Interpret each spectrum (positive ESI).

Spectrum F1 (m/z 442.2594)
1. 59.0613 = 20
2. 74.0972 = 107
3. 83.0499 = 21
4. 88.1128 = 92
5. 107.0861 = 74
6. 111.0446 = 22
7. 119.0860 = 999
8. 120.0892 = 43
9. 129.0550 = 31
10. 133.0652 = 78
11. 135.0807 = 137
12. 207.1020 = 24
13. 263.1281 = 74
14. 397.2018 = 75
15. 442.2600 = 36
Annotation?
Level 4: C26H36NO5+. Eluted at 64 s.
Assigned peaks: m/z 74.0972 C4H12N+; m/z 88.1128 C5H14N+; m/z 107.0861 C8H11+; m/z 119.0860 C9H11+; m/z 133.0652 C9H9O+; m/z 135.0807 C9H11O+; m/z 263.1281 C15H19O4+; m/z 397.2018 C24H29O5+ loss of C2H7N; m/z 442.2600 precursor

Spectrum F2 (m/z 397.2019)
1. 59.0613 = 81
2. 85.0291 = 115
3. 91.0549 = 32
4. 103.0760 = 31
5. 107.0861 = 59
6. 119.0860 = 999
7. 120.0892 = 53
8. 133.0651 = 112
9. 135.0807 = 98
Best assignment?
Ion formula C24H29O5+; adduct and structure open. (p = 0.96). Eluted at 66 s.
Assigned peaks: m/z 85.0291 C4H5O2+; m/z 107.0861 C8H11+; m/z 119.0860 C9H11+; m/z 133.0651 C9H9O+; m/z 135.0807 C9H11O+

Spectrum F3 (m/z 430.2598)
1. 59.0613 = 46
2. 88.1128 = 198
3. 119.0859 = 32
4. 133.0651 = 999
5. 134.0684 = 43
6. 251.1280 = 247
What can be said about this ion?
Formula only (level 4): ion C25H36NO5+; adduct uncertain. Eluted at 67 s.
Assigned peaks: m/z 88.1128 C5H14N+; m/z 133.0651 C9H9O+; m/z 251.1280 C14H19O4+

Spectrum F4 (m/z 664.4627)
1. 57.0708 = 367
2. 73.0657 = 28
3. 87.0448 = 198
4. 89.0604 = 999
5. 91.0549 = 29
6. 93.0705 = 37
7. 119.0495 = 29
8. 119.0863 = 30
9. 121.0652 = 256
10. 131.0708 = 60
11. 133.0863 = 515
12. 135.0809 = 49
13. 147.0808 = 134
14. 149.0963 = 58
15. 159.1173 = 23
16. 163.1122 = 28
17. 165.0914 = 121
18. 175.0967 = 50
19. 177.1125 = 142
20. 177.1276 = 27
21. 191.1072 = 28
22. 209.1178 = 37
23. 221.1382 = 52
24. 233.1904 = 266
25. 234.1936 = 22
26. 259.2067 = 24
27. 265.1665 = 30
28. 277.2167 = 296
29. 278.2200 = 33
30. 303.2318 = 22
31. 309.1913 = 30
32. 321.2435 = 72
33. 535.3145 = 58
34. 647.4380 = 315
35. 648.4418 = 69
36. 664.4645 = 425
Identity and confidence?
Likely formula C34H62O11 ([M+NH4]+, ion C34H66NO11+). Class: Benzene and substituted derivatives. (p = 1.00). Eluted at 71 s.
Assigned peaks: m/z 57.0708 C4H9+; m/z 87.0448 C4H7O2+; m/z 89.0604 C4H9O2+; m/z 121.0652 C8H9O+; m/z 131.0708 C6H11O3+; m/z 133.0863 C6H13O3+; m/z 135.0809 C9H11O+; m/z 147.0808 C10H11O+; m/z 149.0963 C10H13O+; m/z 165.0914 C10H13O2+; m/z 175.0967 C8H15O4+; m/z 177.1125 C8H17O4+; m/z 233.1904 C16H25O+; m/z 277.2167 C18H29O2+; m/z 321.2435 C20H33O3+; m/z 535.3145 C26H47O11+; m/z 647.4380 C34H63O11+ loss of NH3; m/z 664.4645 precursor
Chance of each structure for C34H62O11 [M+NH4]+: Oxtoxynol-10, CC(C)(C)CC(C)(C)c1ccc(OCCOCCOCCOCCOCCOCCOCCOCCOCCOCCO)cc1 (48%); CCCCCCCCc1ccc(OCCOCCOCCOCCOCCOCCOCCOCCOCCOCCO)cc1 (10%); something else (42%)

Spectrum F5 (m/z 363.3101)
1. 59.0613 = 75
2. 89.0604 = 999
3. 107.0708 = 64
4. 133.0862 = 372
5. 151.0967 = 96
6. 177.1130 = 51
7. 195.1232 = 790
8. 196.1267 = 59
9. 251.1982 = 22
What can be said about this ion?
Likely formula C20H42O5 ([M+H]+, ion C20H43O5+). Class: Organooxygen compounds. (p = 0.98). Eluted at 105 s.
Assigned peaks: m/z 107.0708 C4H11O3+; m/z 151.0967 C6H15O4+; m/z 195.1232 C8H19O5+
Chance of each structure for C20H42O5 [M+H]+: 3,6,9,12-Tetraoxatetracosan-1-ol, CCCCCCCCCCCCOCCOCCOCCOCCO (30%); 2-[2-[2-(2-dodecan-2-yloxyethoxy)ethoxy]ethoxy]ethanol, CCCCCCCCCCC(C)OCCOCCOCCOCCO (8%); something else (62%)

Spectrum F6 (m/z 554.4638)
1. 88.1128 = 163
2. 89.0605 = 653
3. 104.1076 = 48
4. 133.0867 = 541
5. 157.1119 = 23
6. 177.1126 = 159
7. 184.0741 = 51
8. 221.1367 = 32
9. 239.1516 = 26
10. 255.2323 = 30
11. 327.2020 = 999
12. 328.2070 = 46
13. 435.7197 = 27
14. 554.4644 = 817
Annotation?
Likely formula C29H60O8 ([M+NH4]+, ion C29H64NO8+). (p = 0.98). Eluted at 113 s.
Assigned peaks: m/z 327.2020 C14H31O8+; m/z 554.4644 precursor
Chance of each structure for C29H60O8 [M+NH4]+: CCCCCCCCCCCCCCCOCCOCCOCCOCCOCCOCCOCCO (24%); CCCCCCCCCCCCCC(C)OCCOCCOCCOCCOCCOCCOCCO (in silico) (6%); something else (70%)

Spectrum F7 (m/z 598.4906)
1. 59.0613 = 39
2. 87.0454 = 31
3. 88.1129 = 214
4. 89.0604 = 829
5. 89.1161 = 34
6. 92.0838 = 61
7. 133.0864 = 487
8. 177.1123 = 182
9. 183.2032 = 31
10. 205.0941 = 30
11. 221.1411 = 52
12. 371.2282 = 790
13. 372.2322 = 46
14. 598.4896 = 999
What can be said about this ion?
Ion formula C31H68NO9+; adduct and structure open. (p = 0.94). Eluted at 113 s.
Assigned peaks: m/z 371.2282 C16H35O9+; m/z 598.4896 precursor

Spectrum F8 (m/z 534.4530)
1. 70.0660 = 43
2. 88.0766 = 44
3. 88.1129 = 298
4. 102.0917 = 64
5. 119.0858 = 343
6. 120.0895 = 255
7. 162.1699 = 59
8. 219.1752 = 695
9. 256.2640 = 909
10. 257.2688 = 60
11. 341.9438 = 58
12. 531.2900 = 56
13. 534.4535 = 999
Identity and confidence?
Precursor ion composition C33H60NO4+; no structure assigned. Eluted at 135 s.
Assigned peaks: m/z 70.0660 C4H8N+; m/z 88.0766 C4H10NO+; m/z 88.1129 C5H14N+; m/z 102.0917 C5H12NO+; m/z 119.0858 C9H11+; m/z 219.1752 C15H23O+; m/z 256.2640 C16H34NO+; m/z 534.4535 precursor

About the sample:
Species: Homo sapiens
Study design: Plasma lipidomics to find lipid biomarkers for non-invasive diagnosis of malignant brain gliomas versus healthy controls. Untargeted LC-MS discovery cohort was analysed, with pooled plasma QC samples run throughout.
Material: plasma
Extract: chloroform/methanol (2:1)
Method: positive mode (ESI+)
Title: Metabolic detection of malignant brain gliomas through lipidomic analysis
Keywords: Malignant brain gliomas, Lipidomics
